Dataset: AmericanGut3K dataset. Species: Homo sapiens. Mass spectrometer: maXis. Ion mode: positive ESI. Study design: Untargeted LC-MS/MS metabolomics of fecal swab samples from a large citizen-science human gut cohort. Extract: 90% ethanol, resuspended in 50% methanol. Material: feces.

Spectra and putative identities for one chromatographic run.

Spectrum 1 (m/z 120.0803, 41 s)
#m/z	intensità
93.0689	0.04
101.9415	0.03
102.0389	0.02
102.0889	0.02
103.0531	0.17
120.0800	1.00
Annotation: Ion formula C8H10N+; adduct and structure open. Estimated probability 1.00.
Peak assignments: 120.0800 C8H10N+ (precursor); 103.0531 C8H7+; 93.0689 C7H9+

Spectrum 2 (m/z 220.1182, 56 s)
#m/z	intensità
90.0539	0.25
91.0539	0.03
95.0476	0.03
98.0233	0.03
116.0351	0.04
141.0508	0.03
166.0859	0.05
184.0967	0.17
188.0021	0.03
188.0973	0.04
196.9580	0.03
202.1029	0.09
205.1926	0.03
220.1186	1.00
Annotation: Ion C9H18NO5+, likely [M+H]+ of C9H17NO5; structure open. Estimated probability 0.91.
Ranked candidates for C9H17NO5 [M+H]+: 43% pantothenic acid, CC(C)(CO)C(O)C(=O)NCCC(=O)O; 57% none of these
Peak assignments: 220.1186 C9H18NO5+ (precursor); 184.0967 C9H14NO3+; 166.0859 C9H12NO2+; 98.0233 C4H4NO2+; 91.0539 C7H7+; 90.0539 C3H8NO2+

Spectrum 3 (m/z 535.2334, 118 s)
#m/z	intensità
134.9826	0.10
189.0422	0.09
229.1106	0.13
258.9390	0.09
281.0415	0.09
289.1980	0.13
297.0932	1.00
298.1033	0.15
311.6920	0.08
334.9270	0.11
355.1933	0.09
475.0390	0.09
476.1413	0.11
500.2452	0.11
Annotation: Not annotated.

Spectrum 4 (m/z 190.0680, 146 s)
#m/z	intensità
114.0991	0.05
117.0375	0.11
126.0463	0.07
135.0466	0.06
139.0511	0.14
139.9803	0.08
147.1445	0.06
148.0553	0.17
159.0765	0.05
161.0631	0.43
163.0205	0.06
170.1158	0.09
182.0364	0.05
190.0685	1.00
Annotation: No annotation.

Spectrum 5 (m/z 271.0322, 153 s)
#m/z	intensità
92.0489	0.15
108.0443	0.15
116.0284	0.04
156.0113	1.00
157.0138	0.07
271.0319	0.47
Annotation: [M+H]+, C9H10N4O2S2, Cc1nnc(NS(=O)(=O)c2ccc(N)cc2)s1, sulfamethizole [level 2].
Peak assignments: 271.0319 C9H11N4O2S2+ (precursor); 156.0113 C6H6NO2S+ (*S(=O)(=O)c1ccc(N)cc1); 116.0284 C3H6N3S+; 108.0443 C6H6NO+; 92.0489 C6H6N+ (*c1ccc(N)cc1)

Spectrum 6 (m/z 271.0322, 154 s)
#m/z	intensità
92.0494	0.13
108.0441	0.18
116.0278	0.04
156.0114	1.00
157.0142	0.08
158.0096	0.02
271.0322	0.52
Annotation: Neutral formula C9H10N4O2S2 ([M+H]+); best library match sulfamethizole, SMILES c1cc(S(=O)(=O)Nc2nnc(C)s2)ccc1N.
Peak assignments: 271.0322 C9H11N4O2S2+ (precursor); 158.0096 C6H8NS2+; 156.0114 C6H6NO2S+ (*S(=O)(=O)c1ccc(N)cc1); 116.0278 C3H6N3S+; 108.0441 C6H6NO+; 92.0494 C6H6N+ (*c1ccc(N)cc1)

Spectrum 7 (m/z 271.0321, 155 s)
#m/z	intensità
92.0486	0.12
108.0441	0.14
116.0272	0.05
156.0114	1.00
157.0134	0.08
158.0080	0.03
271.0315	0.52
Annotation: Level 2: sulfamethizole | C9H10N4O2S2 | [M+H]+ | Cc1nnc(NS(=O)(=O)c2ccc(N)cc2)s1.
Peak assignments: 271.0315 C9H11N4O2S2+ (precursor); 158.0080 C6H8NS2+; 156.0114 C6H6NO2S+ (*S(=O)(=O)c1ccc(N)cc1); 116.0272 C3H6N3S+; 108.0441 C6H6NO+; 92.0486 C6H6N+ (*c1ccc(N)cc1)

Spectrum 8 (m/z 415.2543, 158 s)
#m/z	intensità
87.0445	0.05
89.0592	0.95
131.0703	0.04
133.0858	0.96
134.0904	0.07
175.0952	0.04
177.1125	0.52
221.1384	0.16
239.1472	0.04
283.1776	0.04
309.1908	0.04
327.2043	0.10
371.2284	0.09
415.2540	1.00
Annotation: C18H38O10, seen as [M+H]+. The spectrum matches Nonaethylene glycol, OCCOCCOCCOCCOCCOCCOCCOCCOCCO (MSI level 2).
Peak assignments: 415.2540 C18H39O10+ (precursor); 371.2284 C16H35O9+; 309.1908 C14H29O7+ (*CCOCCOCCOCCOCCOCCOCCO); 239.1472 C10H23O6+ (*OCCOCCOCCOCCOCCO); 221.1384 C10H21O5+ (*CCOCCOCCOCCOCCO); 177.1125 C8H17O4+ (*CCOCCOCCOCCO); 175.0952 C8H15O4+; 133.0858 C6H13O3+ (*CCOCCOCCO); 131.0703 C6H11O3+; 89.0592 C4H9O2+ (*CCOCCO); 87.0445 C4H7O2+

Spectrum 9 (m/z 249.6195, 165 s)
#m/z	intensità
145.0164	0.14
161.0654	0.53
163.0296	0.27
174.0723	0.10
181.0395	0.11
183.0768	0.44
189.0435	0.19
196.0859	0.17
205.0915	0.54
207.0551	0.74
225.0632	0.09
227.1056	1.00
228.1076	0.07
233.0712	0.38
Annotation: Unassigned.

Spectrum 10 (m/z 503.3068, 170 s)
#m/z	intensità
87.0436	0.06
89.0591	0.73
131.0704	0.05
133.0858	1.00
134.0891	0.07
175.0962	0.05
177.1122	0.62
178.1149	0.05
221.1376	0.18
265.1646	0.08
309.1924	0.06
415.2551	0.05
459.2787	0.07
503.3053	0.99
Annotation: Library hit: undecaethylene glycol; C22H46O12; [M+H]+; OCCOCCOCCOCCOCCOCCOCCOCCOCCOCCOCCO.
Peak assignments: 503.3053 C22H47O12+ (precursor); 265.1646 C12H25O6+ (*CCOCCOCCOCCOCCOCCO); 221.1376 C10H21O5+ (*CCOCCOCCOCCOCCO); 177.1122 C8H17O4+ (*CCOCCOCCOCCO); 175.0962 C8H15O4+; 133.0858 C6H13O3+ (*CCOCCOCCO); 131.0704 C6H11O3+; 89.0591 C4H9O2+ (*CCOCCO); 87.0436 C4H7O2+

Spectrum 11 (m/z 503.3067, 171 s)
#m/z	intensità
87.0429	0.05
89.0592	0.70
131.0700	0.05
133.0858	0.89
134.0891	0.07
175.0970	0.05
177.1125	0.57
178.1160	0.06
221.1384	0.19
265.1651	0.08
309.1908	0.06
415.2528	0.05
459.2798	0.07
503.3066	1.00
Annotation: Putatively undecaethylene glycol (C22H46O12, [M+H]+): O(CCOCCOCCOCCOCCO)CCOCCOCCOCCOCCOCCO.
Peak assignments: 503.3066 C22H47O12+ (precursor); 265.1651 C12H25O6+ (*CCOCCOCCOCCOCCOCCO); 221.1384 C10H21O5+ (*CCOCCOCCOCCOCCO); 177.1125 C8H17O4+ (*CCOCCOCCOCCO); 175.0970 C8H15O4+; 133.0858 C6H13O3+ (*CCOCCOCCO); 131.0700 C6H11O3+; 89.0592 C4H9O2+ (*CCOCCO); 87.0429 C4H7O2+

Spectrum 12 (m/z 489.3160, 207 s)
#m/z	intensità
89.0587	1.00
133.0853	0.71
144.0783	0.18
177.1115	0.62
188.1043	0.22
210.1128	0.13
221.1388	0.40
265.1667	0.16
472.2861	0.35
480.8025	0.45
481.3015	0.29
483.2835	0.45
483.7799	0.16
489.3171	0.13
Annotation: No confident match or formula.

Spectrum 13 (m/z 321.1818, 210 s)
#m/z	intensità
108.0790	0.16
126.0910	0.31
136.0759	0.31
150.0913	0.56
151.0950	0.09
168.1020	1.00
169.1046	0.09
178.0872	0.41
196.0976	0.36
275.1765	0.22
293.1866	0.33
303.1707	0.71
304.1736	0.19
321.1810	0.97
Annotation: Ion C17H25N2O4+, likely [M+H]+ of C17H24N2O4; structure open. Estimated probability 0.90.
Peak assignments: 321.1810 C17H25N2O4+ (precursor); 303.1707 C17H23N2O3+; 293.1866 C16H25N2O3+; 275.1765 C16H23N2O2+; 196.0976 C10H14NO3+; 168.1020 C9H14NO2+; 150.0913 C9H12NO+; 136.0759 C8H10NO+; 126.0910 C7H12NO+

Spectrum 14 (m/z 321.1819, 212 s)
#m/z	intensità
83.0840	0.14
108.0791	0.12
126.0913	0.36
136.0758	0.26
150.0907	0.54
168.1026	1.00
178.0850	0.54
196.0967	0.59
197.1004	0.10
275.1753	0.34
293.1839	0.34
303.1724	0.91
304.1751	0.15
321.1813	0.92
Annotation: Ion C17H25N2O4+, likely [M+H]+ of C17H24N2O4; structure open. Estimated probability 0.90.
Peak assignments: 321.1813 C17H25N2O4+ (precursor); 293.1839 C16H25N2O3+; 275.1753 C16H23N2O2+; 196.0967 C10H14NO3+; 178.0850 C10H12NO2+; 168.1026 C9H14NO2+; 150.0907 C9H12NO+; 136.0758 C8H10NO+; 126.0913 C7H12NO+

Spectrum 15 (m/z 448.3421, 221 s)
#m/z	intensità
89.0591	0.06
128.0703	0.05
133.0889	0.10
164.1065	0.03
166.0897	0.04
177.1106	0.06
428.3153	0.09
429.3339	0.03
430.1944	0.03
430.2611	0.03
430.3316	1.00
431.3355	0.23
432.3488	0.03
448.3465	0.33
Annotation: Ion formula C27H46NO4+; adduct and structure open. Class: Steroids and steroid derivatives. Estimated probability 1.00.
Peak assignments: 448.3465 C27H46NO4+ (precursor); 430.3316 C27H44NO3+; 128.0703 C6H10NO2+

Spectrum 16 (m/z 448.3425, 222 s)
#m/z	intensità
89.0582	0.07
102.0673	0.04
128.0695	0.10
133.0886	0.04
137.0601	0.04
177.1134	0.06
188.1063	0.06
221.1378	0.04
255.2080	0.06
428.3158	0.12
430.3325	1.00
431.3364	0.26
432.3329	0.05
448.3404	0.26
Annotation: Ion formula C27H46NO4+; adduct and structure open. Estimated probability 1.00.
Peak assignments: 448.3404 C27H46NO4+ (precursor); 430.3325 C27H44NO3+; 188.1063 C12H14NO+; 128.0695 C6H10NO2+

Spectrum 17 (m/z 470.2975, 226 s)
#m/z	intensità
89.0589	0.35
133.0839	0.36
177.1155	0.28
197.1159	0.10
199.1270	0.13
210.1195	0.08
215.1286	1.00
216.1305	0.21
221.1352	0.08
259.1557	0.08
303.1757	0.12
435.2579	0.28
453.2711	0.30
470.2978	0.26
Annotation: Ion formula C21H44NO10+; adduct and structure open. Estimated probability 0.95.
Peak assignments: 470.2978 C21H44NO10+ (precursor); 453.2711 C21H41O10+; 435.2579 C21H39O9+; 215.1286 C11H19O4+; 197.1159 C11H17O3+; 177.1155 C11H15NO+•; 89.0589 C4H9O2+

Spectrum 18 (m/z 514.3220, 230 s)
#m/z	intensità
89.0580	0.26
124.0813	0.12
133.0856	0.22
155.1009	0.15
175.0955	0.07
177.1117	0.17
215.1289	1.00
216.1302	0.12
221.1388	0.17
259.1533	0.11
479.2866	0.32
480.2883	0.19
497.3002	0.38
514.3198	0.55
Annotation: Ion formula C23H48NO11+; adduct and structure open. Estimated probability 0.95.
Peak assignments: 514.3198 C23H48NO11+ (precursor); 479.2866 C23H43O10+; 259.1533 C13H23O5+; 221.1388 C10H21O5+; 215.1289 C14H17NO+•; 177.1117 C8H17O4+; 175.0955 C8H15O4+; 133.0856 C6H13O3+

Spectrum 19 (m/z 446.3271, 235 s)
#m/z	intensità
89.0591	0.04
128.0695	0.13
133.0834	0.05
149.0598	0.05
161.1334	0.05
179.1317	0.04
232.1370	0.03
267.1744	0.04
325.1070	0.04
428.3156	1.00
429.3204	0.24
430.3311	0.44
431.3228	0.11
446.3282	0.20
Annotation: Ion formula C27H44NO4+; adduct and structure open. Estimated probability 0.99.
Peak assignments: 446.3282 C27H44NO4+ (precursor); 428.3156 C27H42NO3+; 149.0598 C9H9O2+; 128.0695 C6H10NO2+

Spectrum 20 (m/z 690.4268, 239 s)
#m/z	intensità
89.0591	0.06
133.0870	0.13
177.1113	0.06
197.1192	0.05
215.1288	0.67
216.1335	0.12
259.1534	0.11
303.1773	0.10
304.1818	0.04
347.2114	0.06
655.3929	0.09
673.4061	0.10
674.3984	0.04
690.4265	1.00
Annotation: Ion formula C31H64NO15+; adduct and structure open. Estimated probability 0.95.
Peak assignments: 690.4265 C31H64NO15+ (precursor); 674.3984 C30H60NO15+; 259.1534 C13H23O5+; 215.1288 C14H17NO+•; 177.1113 C8H17O4+; 89.0591 C4H9O2+

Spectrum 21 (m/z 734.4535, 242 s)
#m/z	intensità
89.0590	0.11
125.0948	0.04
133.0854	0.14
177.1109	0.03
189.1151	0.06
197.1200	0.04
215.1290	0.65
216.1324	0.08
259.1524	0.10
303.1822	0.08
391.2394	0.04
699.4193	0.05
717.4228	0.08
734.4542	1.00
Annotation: Ion formula C33H68NO16+; adduct and structure open. Estimated probability 0.95.
Peak assignments: 734.4542 C33H68NO16+ (precursor); 717.4228 C33H65O16+; 391.2394 C30H31+; 303.1822 C18H25NO3+•; 259.1524 C13H23O5+; 215.1290 C14H17NO+•; 177.1109 C8H17O4+; 133.0854 C6H13O3+; 125.0948 C8H13O+; 89.0590 C4H9O2+

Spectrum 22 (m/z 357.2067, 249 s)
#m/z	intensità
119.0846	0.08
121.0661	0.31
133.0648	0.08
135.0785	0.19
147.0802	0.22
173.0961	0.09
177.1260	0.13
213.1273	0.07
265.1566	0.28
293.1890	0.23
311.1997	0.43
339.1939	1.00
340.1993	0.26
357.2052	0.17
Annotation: Ion formula C22H29O4+; adduct and structure open. Estimated probability 0.98.
Ranked candidates for C22H28O4 [M+H]+: 12% CC(C(=O)O)C1CCC2C3CCC4=CC(=O)C=CC4(C)C3C(=O)CC12C; 6% CC1CC2C3CCC4=CC(=O)C=CC4(C)C3C(O)CC2(C)C1C(=O)C=O; 82% none of these
Peak assignments: 357.2052 C22H29O4+ (precursor); 339.1939 C22H27O3+; 311.1997 C21H27O2+; 293.1890 C21H25O+; 265.1566 C19H21O+; 213.1273 C15H17O+; 177.1260 C12H17O+; 173.0961 C12H13O+; 147.0802 C10H11O+; 133.0648 C9H9O+; 119.0846 C9H11+

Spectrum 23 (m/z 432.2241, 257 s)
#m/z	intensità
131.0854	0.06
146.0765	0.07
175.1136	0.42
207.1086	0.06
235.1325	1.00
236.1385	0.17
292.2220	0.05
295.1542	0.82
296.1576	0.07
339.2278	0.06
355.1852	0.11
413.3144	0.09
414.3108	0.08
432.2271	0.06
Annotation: Ion C20H34NO9+, likely [M+NH4]+ of C20H30O9; structure open. Estimated probability 0.94.
Ranked candidates for C20H30O9 [M+NH4]+: 13% C=C(CCOC(C)=O)CC1CC(OC(C)=O)C(OC(C)=O)C(CCOC(C)=O)O1; 3% CC(=O)OC(C)C(OC(C)=O)C(OC(C)=O)C(CCC1CCCC1=O)OC(C)=O (in silico); 84% none of these
Peak assignments: 295.1542 C16H23O5+; 235.1325 C14H19O3+; 131.0854 C10H11+

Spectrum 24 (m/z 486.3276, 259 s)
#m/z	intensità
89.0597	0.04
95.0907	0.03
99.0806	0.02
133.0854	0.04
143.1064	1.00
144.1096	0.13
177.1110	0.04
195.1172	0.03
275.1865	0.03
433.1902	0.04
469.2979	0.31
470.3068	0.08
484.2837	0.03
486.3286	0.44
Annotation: Ion C22H48NO10+, likely [M+NH4]+ of C22H44O10; structure open. Estimated probability 0.97.
Ranked candidates for C22H44O10 [M+NH4]+: 45% CCCCCC(=O)OCCOCCOCCOCCOCCOCCOCCOCCO; 55% none of these
Peak assignments: 486.3286 C22H48NO10+ (precursor); 469.2979 C22H45O10+; 177.1110 C8H17O4+; 143.1064 C8H15O2+

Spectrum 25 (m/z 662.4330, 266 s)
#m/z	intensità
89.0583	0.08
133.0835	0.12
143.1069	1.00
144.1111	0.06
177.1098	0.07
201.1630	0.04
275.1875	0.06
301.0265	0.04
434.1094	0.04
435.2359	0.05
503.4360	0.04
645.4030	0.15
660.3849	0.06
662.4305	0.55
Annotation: Ion formula C30H64NO14+; adduct and structure open. Estimated probability 0.92.
Peak assignments: 662.4305 C30H64NO14+ (precursor); 645.4030 C30H61O14+; 201.1630 C15H21+; 143.1069 C8H15O2+

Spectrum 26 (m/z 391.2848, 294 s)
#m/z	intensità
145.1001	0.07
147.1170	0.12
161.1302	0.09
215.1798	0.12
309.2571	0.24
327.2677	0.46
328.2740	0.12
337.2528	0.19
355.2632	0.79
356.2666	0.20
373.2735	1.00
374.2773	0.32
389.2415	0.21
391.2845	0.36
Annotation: Tentative: 12-Ketolithocholic acid (C24H38O4, [M+H]+), CC(CCC(=O)O)C1CCC2C3CCC4CC(O)CCC4(C)C3CC(=O)C12C, or a close isomer.
Peak assignments: 391.2845 C24H39O4+ (precursor); 373.2735 C24H37O3+; 355.2632 C24H35O2+; 337.2528 C24H33O+; 327.2677 C23H35O+; 309.2571 C23H33+; 215.1798 C16H23+; 147.1170 C11H15+; 145.1001 C11H13+

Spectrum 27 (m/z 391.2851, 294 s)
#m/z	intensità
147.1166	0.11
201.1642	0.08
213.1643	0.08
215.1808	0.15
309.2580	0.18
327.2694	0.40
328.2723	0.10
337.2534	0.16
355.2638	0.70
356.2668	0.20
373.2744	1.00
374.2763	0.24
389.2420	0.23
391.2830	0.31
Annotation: C24H38O4, [M+H]+: 12-Ketolithocholic acid or an isomer (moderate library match). CC(CCC(=O)O)C1CCC2C3CCC4CC(O)CCC4(C)C3CC(=O)C12C.
Peak assignments: 391.2830 C24H39O4+ (precursor); 373.2744 C24H37O3+; 355.2638 C24H35O2+; 337.2534 C24H33O+; 327.2694 C23H35O+; 309.2580 C23H33+; 213.1643 C16H21+; 201.1642 C15H21+; 147.1166 C11H15+

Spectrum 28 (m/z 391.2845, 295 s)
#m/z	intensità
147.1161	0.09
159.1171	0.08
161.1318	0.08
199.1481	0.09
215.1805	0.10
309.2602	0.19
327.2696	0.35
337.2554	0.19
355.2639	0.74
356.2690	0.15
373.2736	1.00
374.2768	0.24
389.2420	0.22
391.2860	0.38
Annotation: [M+H]+ of C24H38O4. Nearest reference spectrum 12-Ketolithocholic acid, CC(CCC(=O)O)C1CCC2C3CCC4CC(O)CCC4(C)C3CC(=O)C12C; the fit is partial, so an isomer is as likely.
Peak assignments: 391.2860 C24H39O4+ (precursor); 373.2736 C24H37O3+; 355.2639 C24H35O2+; 327.2696 C23H35O+; 199.1481 C15H19+; 161.1318 C12H17+; 159.1171 C12H15+; 147.1161 C11H15+

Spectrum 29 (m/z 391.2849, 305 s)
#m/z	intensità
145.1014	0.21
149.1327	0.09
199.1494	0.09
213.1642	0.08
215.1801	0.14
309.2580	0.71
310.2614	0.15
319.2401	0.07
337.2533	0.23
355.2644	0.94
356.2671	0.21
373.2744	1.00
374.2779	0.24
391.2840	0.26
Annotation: [M+H]+ of C24H38O4. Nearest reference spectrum 12-Ketolithocholic acid, CC(CCC(=O)O)C1CCC2C3CCC4CC(O)CCC4(C)C3CC(=O)C12C; the fit is partial, so an isomer is as likely.
Peak assignments: 391.2840 C24H39O4+ (precursor); 373.2744 C24H37O3+; 355.2644 C24H35O2+; 337.2533 C24H33O+; 319.2401 C24H31+; 309.2580 C23H33+; 215.1801 C16H23+; 213.1642 C16H21+; 149.1327 C11H17+; 145.1014 C11H13+

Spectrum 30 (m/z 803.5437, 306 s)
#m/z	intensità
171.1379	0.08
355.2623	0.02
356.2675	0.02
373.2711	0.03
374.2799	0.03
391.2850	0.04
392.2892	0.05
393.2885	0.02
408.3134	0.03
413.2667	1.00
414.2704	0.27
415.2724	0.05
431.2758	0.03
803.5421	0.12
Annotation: Ion formula C48H76NaO8+; adduct and structure open. Estimated probability 1.00.
Peak assignments: 803.5421 C48H76NaO8+ (precursor); 391.2850 C24H39O4+; 171.1379 C10H19O2+

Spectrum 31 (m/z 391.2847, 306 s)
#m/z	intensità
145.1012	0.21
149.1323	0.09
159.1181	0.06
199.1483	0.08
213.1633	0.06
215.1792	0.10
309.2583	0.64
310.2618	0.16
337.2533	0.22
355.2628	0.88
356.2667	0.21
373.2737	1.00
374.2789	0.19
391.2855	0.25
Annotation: C24H38O4, [M+H]+: 12-Ketolithocholic acid or an isomer (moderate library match). C(CC(C)C1CCC2C3CCC4CC(O)CCC4(C)C3CC(=O)C12C)C(=O)O.
Peak assignments: 391.2855 C24H39O4+ (precursor); 373.2737 C24H37O3+; 355.2628 C24H35O2+; 337.2533 C24H33O+; 309.2583 C23H33+; 215.1792 C16H23+; 213.1633 C16H21+; 199.1483 C15H19+; 149.1323 C11H17+; 145.1012 C11H13+

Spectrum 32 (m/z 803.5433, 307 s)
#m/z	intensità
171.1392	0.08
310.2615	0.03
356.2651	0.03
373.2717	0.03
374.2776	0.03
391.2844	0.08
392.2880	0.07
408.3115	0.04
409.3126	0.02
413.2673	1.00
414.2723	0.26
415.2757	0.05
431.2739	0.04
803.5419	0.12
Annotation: Ion formula C48H76NaO8+; adduct and structure open. Estimated probability 1.00.
Peak assignments: 803.5419 C48H76NaO8+ (precursor); 391.2844 C24H39O4+

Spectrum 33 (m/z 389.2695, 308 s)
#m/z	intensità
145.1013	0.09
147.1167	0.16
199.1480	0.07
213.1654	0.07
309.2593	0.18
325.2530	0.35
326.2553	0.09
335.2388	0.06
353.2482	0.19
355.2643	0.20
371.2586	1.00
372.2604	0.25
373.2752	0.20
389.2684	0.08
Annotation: Ion formula C24H37O4+; adduct and structure open. Estimated probability 1.00.
Peak assignments: 389.2684 C24H37O4+ (precursor); 371.2586 C24H35O3+; 353.2482 C24H33O2+; 325.2530 C23H33O+; 199.1480 C15H19+; 147.1167 C11H15+; 145.1013 C11H13+
